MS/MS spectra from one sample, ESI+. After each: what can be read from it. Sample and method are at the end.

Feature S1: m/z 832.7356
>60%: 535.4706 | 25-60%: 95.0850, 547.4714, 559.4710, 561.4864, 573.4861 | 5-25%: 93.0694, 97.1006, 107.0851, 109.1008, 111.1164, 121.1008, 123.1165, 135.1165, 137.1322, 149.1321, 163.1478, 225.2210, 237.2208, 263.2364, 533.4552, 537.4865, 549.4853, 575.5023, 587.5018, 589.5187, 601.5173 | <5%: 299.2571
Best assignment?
Level 3: TG 49:3 | C52H94O6 | [M+NH4]+. Observed at 27.1 min.
Peak assignments: m/z 93.0694 C7H9+; m/z 95.0850 C7H11+; m/z 97.1006 C7H13+; m/z 107.0851 C8H11+; m/z 109.1008 C8H13+; m/z 111.1164 C8H15+; m/z 121.1008 C9H13+; m/z 123.1165 C9H15+; m/z 135.1165 C10H15+; m/z 137.1322 C10H17+; m/z 149.1321 C11H17+; m/z 163.1478 C12H19+; m/z 225.2210 C15H29O+; m/z 237.2208 C16H29O+; m/z 263.2364 C18H31O+; m/z 299.2571 C18H35O3+; m/z 533.4552 C34H61O4+; m/z 535.4706 C34H63O4+; m/z 537.4865 C34H65O4+; m/z 547.4714 C35H63O4+; m/z 549.4853 C35H65O4+; m/z 559.4710 C36H63O4+; m/z 561.4864 C36H65O4+; m/z 573.4861 C37H65O4+; m/z 575.5023 C37H67O4+; m/z 587.5018 C38H67O4+; m/z 589.5187 C38H69O4+; m/z 601.5173 C39H69O4+

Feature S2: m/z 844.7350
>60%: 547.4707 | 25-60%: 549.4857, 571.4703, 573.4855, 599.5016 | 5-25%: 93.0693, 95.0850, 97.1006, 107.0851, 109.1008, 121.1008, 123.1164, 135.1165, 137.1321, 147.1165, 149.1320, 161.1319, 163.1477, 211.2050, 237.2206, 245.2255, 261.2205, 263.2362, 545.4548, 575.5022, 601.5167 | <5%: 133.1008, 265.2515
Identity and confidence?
Lipid: TG 50:4 (C53H94O6, [M+NH4]+). Only the total of carbons and double bonds is known. Observed at 26.9 min.
Peak assignments: m/z 93.0693 C7H9+; m/z 95.0850 C7H11+; m/z 97.1006 C7H13+; m/z 107.0851 C8H11+; m/z 109.1008 C8H13+; m/z 121.1008 C9H13+; m/z 123.1164 C9H15+; m/z 133.1008 C10H13+; m/z 135.1165 C10H15+; m/z 137.1321 C10H17+; m/z 147.1165 C11H15+; m/z 149.1320 C11H17+; m/z 161.1319 C12H17+; m/z 163.1477 C12H19+; m/z 211.2050 C14H27O+; m/z 237.2206 C16H29O+; m/z 245.2255 C18H29+; m/z 261.2205 C18H29O+; m/z 263.2362 C18H31O+; m/z 265.2515 C18H33O+; m/z 545.4548 C35H61O4+; m/z 547.4707 C35H63O4+; m/z 549.4857 C35H65O4+; m/z 571.4703 C37H63O4+; m/z 573.4855 C37H65O4+; m/z 575.5022 C37H67O4+; m/z 599.5016 C39H67O4+; m/z 601.5167 C39H69O4+

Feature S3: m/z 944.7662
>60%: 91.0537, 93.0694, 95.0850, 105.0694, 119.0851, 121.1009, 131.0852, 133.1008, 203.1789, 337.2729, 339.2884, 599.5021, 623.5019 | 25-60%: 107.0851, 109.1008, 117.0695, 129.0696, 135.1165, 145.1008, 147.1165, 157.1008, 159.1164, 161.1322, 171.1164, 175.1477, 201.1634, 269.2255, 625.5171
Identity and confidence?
Lipid: TG 58:10 (C61H98O6, [M+NH4]+). Observed at 26.7 min.
Peak assignments: m/z 91.0537 C7H7+; m/z 93.0694 C7H9+; m/z 95.0850 C7H11+; m/z 105.0694 C8H9+; m/z 107.0851 C8H11+; m/z 109.1008 C8H13+; m/z 117.0695 C9H9+; m/z 119.0851 C9H11+; m/z 121.1009 C9H13+; m/z 129.0696 C10H9+; m/z 131.0852 C10H11+; m/z 133.1008 C10H13+; m/z 135.1165 C10H15+; m/z 145.1008 C11H13+; m/z 147.1165 C11H15+; m/z 157.1008 C12H13+; m/z 159.1164 C12H15+; m/z 161.1322 C12H17+; m/z 171.1164 C13H15+; m/z 175.1477 C13H19+; m/z 201.1634 C15H21+; m/z 203.1789 C15H23+; m/z 269.2255 C20H29+; m/z 337.2729 C21H37O3+; m/z 339.2884 C21H39O3+; m/z 599.5021 C39H67O4+; m/z 623.5019 C41H67O4+; m/z 625.5171 C41H69O4+

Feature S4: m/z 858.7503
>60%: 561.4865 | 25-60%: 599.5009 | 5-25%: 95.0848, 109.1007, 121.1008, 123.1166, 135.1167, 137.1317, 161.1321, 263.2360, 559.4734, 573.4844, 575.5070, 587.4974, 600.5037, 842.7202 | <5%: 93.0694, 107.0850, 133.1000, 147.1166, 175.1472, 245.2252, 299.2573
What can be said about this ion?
Lipid: TG 51:4 (C54H96O6, [M+NH4]+). Only the total of carbons and double bonds is known. Observed at 27.1 min.
Peak assignments: m/z 93.0694 C7H9+; m/z 95.0848 C7H11+; m/z 107.0850 C8H11+; m/z 109.1007 C8H13+; m/z 121.1008 C9H13+; m/z 123.1166 C9H15+; m/z 133.1000 C10H13+; m/z 135.1167 C10H15+; m/z 137.1317 C10H17+; m/z 147.1166 C11H15+; m/z 161.1321 C12H17+; m/z 175.1472 C13H19+; m/z 245.2252 C18H29+; m/z 263.2360 C18H31O+; m/z 299.2573 C18H35O3+; m/z 561.4865 C36H65O4+; m/z 573.4844 C37H65O4+; m/z 599.5009 C39H67O4+; m/z 842.7202 C53H96NO6+ loss of CH4

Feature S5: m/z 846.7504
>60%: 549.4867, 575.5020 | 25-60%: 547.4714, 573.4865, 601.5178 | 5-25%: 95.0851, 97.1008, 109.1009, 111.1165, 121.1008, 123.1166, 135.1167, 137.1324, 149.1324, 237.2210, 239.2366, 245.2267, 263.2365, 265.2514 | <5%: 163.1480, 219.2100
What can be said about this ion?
[M+NH4]+ of TG 50:3, C53H96O6 (rule-based lipid annotation). Only the total of carbons and double bonds is known. Observed at 27.3 min.
Peak assignments: m/z 95.0851 C7H11+; m/z 97.1008 C7H13+; m/z 109.1009 C8H13+; m/z 111.1165 C8H15+; m/z 121.1008 C9H13+; m/z 123.1166 C9H15+; m/z 135.1167 C10H15+; m/z 137.1324 C10H17+; m/z 149.1324 C11H17+; m/z 163.1480 C12H19+; m/z 219.2100 C16H27+; m/z 237.2210 C16H29O+; m/z 239.2366 C16H31O+; m/z 263.2365 C18H31O+; m/z 265.2514 C18H33O+; m/z 547.4714 C35H63O4+; m/z 549.4867 C35H65O4+; m/z 573.4865 C37H65O4+; m/z 575.5020 C37H67O4+; m/z 601.5178 C39H69O4+

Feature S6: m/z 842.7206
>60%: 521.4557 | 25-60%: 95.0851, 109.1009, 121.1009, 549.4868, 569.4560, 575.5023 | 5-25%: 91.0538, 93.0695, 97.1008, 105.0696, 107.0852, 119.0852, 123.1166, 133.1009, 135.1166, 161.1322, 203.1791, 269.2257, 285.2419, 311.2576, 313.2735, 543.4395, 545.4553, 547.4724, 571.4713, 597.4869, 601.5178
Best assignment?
Level 3: TG 50:5 | C53H92O6 | [M+NH4]+. Sum composition; the individual chains are not resolved. Observed at 26.6 min.
Peak assignments: m/z 91.0538 C7H7+; m/z 93.0695 C7H9+; m/z 95.0851 C7H11+; m/z 97.1008 C7H13+; m/z 105.0696 C8H9+; m/z 107.0852 C8H11+; m/z 109.1009 C8H13+; m/z 119.0852 C9H11+; m/z 121.1009 C9H13+; m/z 123.1166 C9H15+; m/z 133.1009 C10H13+; m/z 135.1166 C10H15+; m/z 161.1322 C12H17+; m/z 203.1791 C15H23+; m/z 269.2257 C20H29+; m/z 285.2419 C17H33O3+; m/z 311.2576 C19H35O3+; m/z 313.2735 C19H37O3+; m/z 521.4557 C33H61O4+; m/z 543.4395 C35H59O4+; m/z 545.4553 C35H61O4+; m/z 547.4724 C35H63O4+; m/z 549.4868 C35H65O4+; m/z 569.4560 C37H61O4+; m/z 571.4713 C37H63O4+; m/z 575.5023 C37H67O4+; m/z 597.4869 C39H65O4+; m/z 601.5178 C39H69O4+

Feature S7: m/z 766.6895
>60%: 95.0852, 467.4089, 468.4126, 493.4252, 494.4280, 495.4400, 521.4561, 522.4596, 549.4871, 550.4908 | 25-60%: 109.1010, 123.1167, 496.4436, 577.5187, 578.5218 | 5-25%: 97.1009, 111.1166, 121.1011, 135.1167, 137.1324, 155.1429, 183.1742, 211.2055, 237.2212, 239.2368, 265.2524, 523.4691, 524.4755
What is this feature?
triacylglycerol; TG 44:1; C47H88O6; [M+NH4]+. Observed at 26.6 min.
Peak assignments: m/z 95.0852 C7H11+; m/z 97.1009 C7H13+; m/z 109.1010 C8H13+; m/z 111.1166 C8H15+; m/z 121.1011 C9H13+; m/z 123.1167 C9H15+; m/z 135.1167 C10H15+; m/z 137.1324 C10H17+; m/z 155.1429 C10H19O+; m/z 183.1742 C12H23O+; m/z 211.2055 C14H27O+; m/z 237.2212 C16H29O+; m/z 239.2368 C16H31O+; m/z 265.2524 C18H33O+; m/z 467.4089 C29H55O4+; m/z 493.4252 C31H57O4+; m/z 495.4400 C31H59O4+; m/z 521.4561 C33H61O4+; m/z 523.4691 C33H63O4+; m/z 549.4871 C35H65O4+; m/z 577.5187 C37H69O4+

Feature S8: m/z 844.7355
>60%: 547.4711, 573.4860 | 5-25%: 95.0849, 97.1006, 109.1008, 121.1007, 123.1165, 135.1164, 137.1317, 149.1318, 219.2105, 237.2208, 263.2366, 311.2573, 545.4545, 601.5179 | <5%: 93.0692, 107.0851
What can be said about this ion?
Lipid: TG 50:4 (C53H94O6, [M+NH4]+). Only the total of carbons and double bonds is known. Observed at 26.7 min.
Peak assignments: m/z 93.0692 C7H9+; m/z 95.0849 C7H11+; m/z 97.1006 C7H13+; m/z 107.0851 C8H11+; m/z 109.1008 C8H13+; m/z 121.1007 C9H13+; m/z 123.1165 C9H15+; m/z 135.1164 C10H15+; m/z 137.1317 C10H17+; m/z 149.1318 C11H17+; m/z 219.2105 C16H27+; m/z 237.2208 C16H29O+; m/z 263.2366 C18H31O+; m/z 311.2573 C19H35O3+; m/z 545.4545 C35H61O4+; m/z 547.4711 C35H63O4+; m/z 573.4860 C37H65O4+; m/z 601.5179 C39H69O4+

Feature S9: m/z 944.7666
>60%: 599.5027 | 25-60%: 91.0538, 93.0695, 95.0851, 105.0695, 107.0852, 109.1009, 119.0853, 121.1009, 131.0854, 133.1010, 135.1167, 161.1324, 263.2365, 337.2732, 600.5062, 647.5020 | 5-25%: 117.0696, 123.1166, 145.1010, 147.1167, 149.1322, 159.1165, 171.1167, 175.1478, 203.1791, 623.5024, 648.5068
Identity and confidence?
triacylglycerol; TG 58:10; C61H98O6; [M+NH4]+. Only the total of carbons and double bonds is known. Observed at 26.5 min.
Peak assignments: m/z 91.0538 C7H7+; m/z 93.0695 C7H9+; m/z 95.0851 C7H11+; m/z 105.0695 C8H9+; m/z 107.0852 C8H11+; m/z 109.1009 C8H13+; m/z 117.0696 C9H9+; m/z 119.0853 C9H11+; m/z 121.1009 C9H13+; m/z 123.1166 C9H15+; m/z 131.0854 C10H11+; m/z 133.1010 C10H13+; m/z 135.1167 C10H15+; m/z 145.1010 C11H13+; m/z 147.1167 C11H15+; m/z 149.1322 C11H17+; m/z 159.1165 C12H15+; m/z 161.1324 C12H17+; m/z 171.1167 C13H15+; m/z 175.1478 C13H19+; m/z 203.1791 C15H23+; m/z 263.2365 C18H31O+; m/z 337.2732 C21H37O3+; m/z 599.5027 C39H67O4+; m/z 623.5024 C41H67O4+; m/z 647.5020 C43H67O4+

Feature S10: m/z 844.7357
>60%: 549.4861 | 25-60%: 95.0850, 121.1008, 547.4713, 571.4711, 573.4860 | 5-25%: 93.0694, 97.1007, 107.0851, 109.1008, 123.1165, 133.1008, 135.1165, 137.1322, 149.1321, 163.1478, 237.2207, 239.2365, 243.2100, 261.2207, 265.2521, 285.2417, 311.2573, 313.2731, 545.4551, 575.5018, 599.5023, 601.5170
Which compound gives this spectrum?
triacylglycerol; TG 50:4; C53H94O6; [M+NH4]+. Sum composition; the individual chains are not resolved. Observed at 27.0 min.
Peak assignments: m/z 93.0694 C7H9+; m/z 95.0850 C7H11+; m/z 97.1007 C7H13+; m/z 107.0851 C8H11+; m/z 109.1008 C8H13+; m/z 121.1008 C9H13+; m/z 123.1165 C9H15+; m/z 133.1008 C10H13+; m/z 135.1165 C10H15+; m/z 137.1322 C10H17+; m/z 149.1321 C11H17+; m/z 163.1478 C12H19+; m/z 237.2207 C16H29O+; m/z 239.2365 C16H31O+; m/z 243.2100 C18H27+; m/z 261.2207 C18H29O+; m/z 265.2521 C18H33O+; m/z 285.2417 C17H33O3+; m/z 311.2573 C19H35O3+; m/z 313.2731 C19H37O3+; m/z 545.4551 C35H61O4+; m/z 547.4713 C35H63O4+; m/z 549.4861 C35H65O4+; m/z 571.4711 C37H63O4+; m/z 573.4860 C37H65O4+; m/z 575.5018 C37H67O4+; m/z 599.5023 C39H67O4+; m/z 601.5170 C39H69O4+

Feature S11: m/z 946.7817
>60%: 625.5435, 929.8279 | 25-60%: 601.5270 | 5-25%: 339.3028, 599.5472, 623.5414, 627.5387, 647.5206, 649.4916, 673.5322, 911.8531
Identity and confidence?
The ion is C61H104NO6+. Confidence 0.91. Observed at 27.1 min.
Peak assignments: m/z 339.3028 C25H39+; m/z 623.5414 C45H69N+•; m/z 625.5435 C41H71NO3+•; m/z 647.5206 C40H71O6+

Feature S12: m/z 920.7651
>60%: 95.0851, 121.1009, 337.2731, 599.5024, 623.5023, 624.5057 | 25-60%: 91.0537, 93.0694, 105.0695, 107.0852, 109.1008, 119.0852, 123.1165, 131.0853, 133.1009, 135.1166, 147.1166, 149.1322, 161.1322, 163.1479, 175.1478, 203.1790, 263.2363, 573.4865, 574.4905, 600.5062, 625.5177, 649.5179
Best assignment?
[M+NH4]+ of TG 56:8, C59H98O6 (rule-based lipid annotation). Only the total of carbons and double bonds is known. Observed at 26.7 min.
Peak assignments: m/z 91.0537 C7H7+; m/z 93.0694 C7H9+; m/z 95.0851 C7H11+; m/z 105.0695 C8H9+; m/z 107.0852 C8H11+; m/z 109.1008 C8H13+; m/z 119.0852 C9H11+; m/z 121.1009 C9H13+; m/z 123.1165 C9H15+; m/z 131.0853 C10H11+; m/z 133.1009 C10H13+; m/z 135.1166 C10H15+; m/z 147.1166 C11H15+; m/z 149.1322 C11H17+; m/z 161.1322 C12H17+; m/z 163.1479 C12H19+; m/z 175.1478 C13H19+; m/z 203.1790 C15H23+; m/z 263.2363 C18H31O+; m/z 337.2731 C21H37O3+; m/z 573.4865 C37H65O4+; m/z 599.5024 C39H67O4+; m/z 623.5023 C41H67O4+; m/z 625.5177 C41H69O4+; m/z 649.5179 C43H69O4+

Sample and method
Mass spectrometer: LTQ Velos ETD
Sample: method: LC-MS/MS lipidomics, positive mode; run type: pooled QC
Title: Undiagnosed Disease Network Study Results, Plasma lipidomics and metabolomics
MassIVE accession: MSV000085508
